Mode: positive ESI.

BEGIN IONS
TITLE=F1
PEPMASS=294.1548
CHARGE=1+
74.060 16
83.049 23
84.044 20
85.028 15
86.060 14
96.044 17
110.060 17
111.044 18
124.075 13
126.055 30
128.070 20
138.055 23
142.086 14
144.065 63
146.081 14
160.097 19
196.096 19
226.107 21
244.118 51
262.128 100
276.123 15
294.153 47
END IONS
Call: The ion is C12H24NO7+. Class: Organooxygen compounds. Elutes at 1.5 min.
Assigned peaks: 74.060 = C3H8NO+; 83.049 = C5H7O+; 84.044 = C4H6NO+; 85.028 = C4H5O2+; 86.060 = C4H8NO+; 96.044 = C5H6NO+; 110.060 = C6H8NO+; 111.044 = C6H7O2+; 124.075 = C7H10NO+; 126.055 = C6H8NO2+; 128.070 = C6H10NO2+; 138.055 = C7H8NO2+; 142.086 = C7H12NO2+; 144.065 = C6H10NO3+; 146.081 = C6H12NO3+; 160.097 = C7H14NO3+; 196.096 = C10H14NO3+ loss of C2H10O4; 226.107 = C11H16NO4+ loss of CH8O3; 244.118 = C11H18NO5+ loss of CH6O2; 262.128 = C11H20NO6+ loss of CH4O; 294.153 = precursor

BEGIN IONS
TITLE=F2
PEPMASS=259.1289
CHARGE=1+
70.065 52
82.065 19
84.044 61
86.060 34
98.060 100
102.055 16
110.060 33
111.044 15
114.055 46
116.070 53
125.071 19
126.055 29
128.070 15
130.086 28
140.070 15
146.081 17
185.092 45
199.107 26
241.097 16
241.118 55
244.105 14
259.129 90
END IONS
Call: The ion is C11H19N2O5+. Class: Carboxylic acids and derivatives. Elutes at 1.6 min.
Assigned peaks: 70.065 = C4H8N+; 82.065 = C5H8N+; 84.044 = C4H6NO+; 86.060 = C4H8NO+; 98.060 = C5H8NO+; 102.055 = C4H8NO2+; 110.060 = C6H8NO+; 111.044 = C6H7O2+; 114.055 = C5H8NO2+; 116.070 = C5H10NO2+; 125.071 = C6H9N2O+; 126.055 = C6H8NO2+; 128.070 = C6H10NO2+; 130.086 = C6H12NO2+; 140.070 = C7H10NO2+; 146.081 = C6H12NO3+; 185.092 = C8H13N2O3+ loss of C3H6O2; 199.107 = C9H15N2O3+ loss of C2H4O2; 241.118 = C11H17N2O4+ loss of H2O; 244.105 = C10H16N2O5+•; 259.129 = precursor

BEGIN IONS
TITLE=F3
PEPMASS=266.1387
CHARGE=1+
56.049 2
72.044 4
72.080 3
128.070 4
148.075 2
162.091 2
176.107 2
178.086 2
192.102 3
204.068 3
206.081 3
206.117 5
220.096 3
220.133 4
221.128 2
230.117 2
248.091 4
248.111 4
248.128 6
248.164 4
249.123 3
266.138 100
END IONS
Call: The ion is C14H20NO4+. Elutes at 1.6 min.
Assigned peaks: 56.049 = C3H6N+; 72.044 = C3H6NO+; 72.080 = C4H10N+; 128.070 = C6H10NO2+; 148.075 = C9H10NO+; 162.091 = C10H12NO+; 176.107 = C11H14NO+ loss of C3H6O3; 178.086 = C10H12NO2+ loss of C4H8O2; 192.102 = C11H14NO2+ loss of C3H6O2; 206.081 = C11H12NO3+ loss of C3H8O; 206.117 = C12H16NO2+ loss of C2H4O2; 220.096 = C12H14NO3+ loss of C2H6O; 220.133 = C13H18NO2+ loss of CH2O2; 230.117 = C14H16NO2+ loss of 2 H2O; 248.128 = C14H18NO3+ loss of H2O; 266.138 = precursor

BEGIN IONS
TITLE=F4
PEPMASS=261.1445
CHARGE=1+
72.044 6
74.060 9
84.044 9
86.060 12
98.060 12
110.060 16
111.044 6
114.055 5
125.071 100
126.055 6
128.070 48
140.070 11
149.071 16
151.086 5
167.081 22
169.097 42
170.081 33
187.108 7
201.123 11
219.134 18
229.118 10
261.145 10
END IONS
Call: C11H21N2O5+; most likely C11H20N2O5 as [M+H]+. No structure assigned. Elutes at 1.6 min.
Assigned peaks: 72.044 = C3H6NO+; 74.060 = C3H8NO+; 84.044 = C4H6NO+; 86.060 = C4H8NO+; 98.060 = C5H8NO+; 110.060 = C6H8NO+; 111.044 = C6H7O2+; 114.055 = C5H8NO2+; 125.071 = C6H9N2O+; 126.055 = C6H8NO2+; 128.070 = C6H10NO2+; 140.070 = C7H10NO2+; 149.071 = C8H9N2O+; 151.086 = C8H11N2O+; 167.081 = C8H11N2O2+ loss of C3H10O3; 169.097 = C8H13N2O2+ loss of C3H8O3; 170.081 = C8H12NO3+ loss of C3H9NO2; 187.108 = C8H15N2O3+ loss of C3H6O2; 201.123 = C9H17N2O3+ loss of C2H4O2; 219.134 = C9H19N2O4+ loss of C2H2O; 229.118 = C10H17N2O4+ loss of CH4O; 261.145 = precursor

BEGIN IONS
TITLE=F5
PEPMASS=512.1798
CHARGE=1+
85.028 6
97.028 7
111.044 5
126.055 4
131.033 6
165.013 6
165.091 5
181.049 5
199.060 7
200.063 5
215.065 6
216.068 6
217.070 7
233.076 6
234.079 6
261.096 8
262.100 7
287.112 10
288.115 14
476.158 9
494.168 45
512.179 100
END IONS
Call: Best formula C22H22FN9O5 as [M+H]+; not identified further. Elutes at 1.6 min.
Assigned peaks: 85.028 = C4H5O2+; 97.028 = C5H5O2+; 111.044 = C6H7O2+; 126.055 = C6H8NO2+; 131.033 = C5H7O4+; 165.091 = C10H13O2+; 181.049 = C9H9O4+; 199.060 = C9H11O5+; 216.068 = C10H7FN5+; 217.070 = C8H7N7O+•; 261.096 = C10H11N7O2+•; 287.112 = C12H13N7O2+•; 476.158 = C22H19FN9O3+ loss of 2 H2O; 494.168 = C22H21FN9O4+ loss of H2O; 512.179 = precursor

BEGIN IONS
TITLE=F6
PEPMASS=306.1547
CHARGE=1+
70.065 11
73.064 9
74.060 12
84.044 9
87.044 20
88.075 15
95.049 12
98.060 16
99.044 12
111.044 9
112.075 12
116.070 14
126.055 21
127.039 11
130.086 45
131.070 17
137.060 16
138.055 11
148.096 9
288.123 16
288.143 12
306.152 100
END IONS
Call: The ion is C13H24NO7+. Elutes at 1.6 min.
Assigned peaks: 70.065 = C4H8N+; 73.064 = C4H9O+; 74.060 = C3H8NO+; 84.044 = C4H6NO+; 87.044 = C4H7O2+; 88.075 = C4H10NO+; 95.049 = C6H7O+; 98.060 = C5H8NO+; 99.044 = C5H7O2+; 111.044 = C6H7O2+; 112.075 = C6H10NO+; 116.070 = C5H10NO2+; 126.055 = C6H8NO2+; 127.039 = C6H7O3+; 130.086 = C6H12NO2+; 131.070 = C6H11O3+; 137.060 = C8H9O2+; 138.055 = C7H8NO2+; 148.096 = C6H14NO3+; 306.152 = precursor

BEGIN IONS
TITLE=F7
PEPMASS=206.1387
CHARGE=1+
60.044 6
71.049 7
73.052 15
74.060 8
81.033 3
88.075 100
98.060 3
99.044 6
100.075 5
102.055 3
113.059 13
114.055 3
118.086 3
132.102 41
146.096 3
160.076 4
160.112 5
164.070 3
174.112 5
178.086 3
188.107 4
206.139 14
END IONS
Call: The ion is C9H20NO4+. Elutes at 1.6 min.
Assigned peaks: 60.044 = C2H6NO+; 71.049 = C4H7O+; 74.060 = C3H8NO+; 88.075 = C4H10NO+; 99.044 = C5H7O2+; 100.075 = C5H10NO+; 113.059 = C6H9O2+ loss of C3H11NO2; 132.102 = C6H14NO2+ loss of C3H6O2; 174.112 = C8H16NO3+ loss of CH4O; 206.139 = precursor

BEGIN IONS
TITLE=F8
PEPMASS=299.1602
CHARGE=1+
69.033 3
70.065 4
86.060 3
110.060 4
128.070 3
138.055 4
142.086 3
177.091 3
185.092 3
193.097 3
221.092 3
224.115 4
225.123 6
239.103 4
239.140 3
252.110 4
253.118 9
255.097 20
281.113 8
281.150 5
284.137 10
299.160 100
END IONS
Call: C14H23N2O5+; most likely C14H22N2O5 as [M+H]+. No structure assigned. Elutes at 1.6 min.
Assigned peaks: 69.033 = C4H5O+; 70.065 = C4H8N+; 86.060 = C4H8NO+; 110.060 = C6H8NO+; 128.070 = C6H10NO2+; 138.055 = C7H8NO2+; 142.086 = C7H12NO2+; 177.091 = C11H13O2+; 185.092 = C8H13N2O3+; 193.097 = C10H13N2O2+; 221.092 = C11H13N2O3+ loss of C3H10O2; 224.115 = C11H16N2O3+•; 225.123 = C11H17N2O3+ loss of C3H6O2; 239.103 = C11H15N2O4+ loss of C3H8O; 239.140 = C12H19N2O3+ loss of C2H4O2; 252.110 = C12H16N2O4+•; 253.118 = C12H17N2O4+ loss of C2H6O; 255.097 = C11H15N2O5+ loss of C3H8; 281.150 = C14H21N2O4+ loss of H2O; 284.137 = C13H20N2O5+•; 299.160 = precursor

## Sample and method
Mass spectrometer: Orbitrap Fusion Lumos
Method: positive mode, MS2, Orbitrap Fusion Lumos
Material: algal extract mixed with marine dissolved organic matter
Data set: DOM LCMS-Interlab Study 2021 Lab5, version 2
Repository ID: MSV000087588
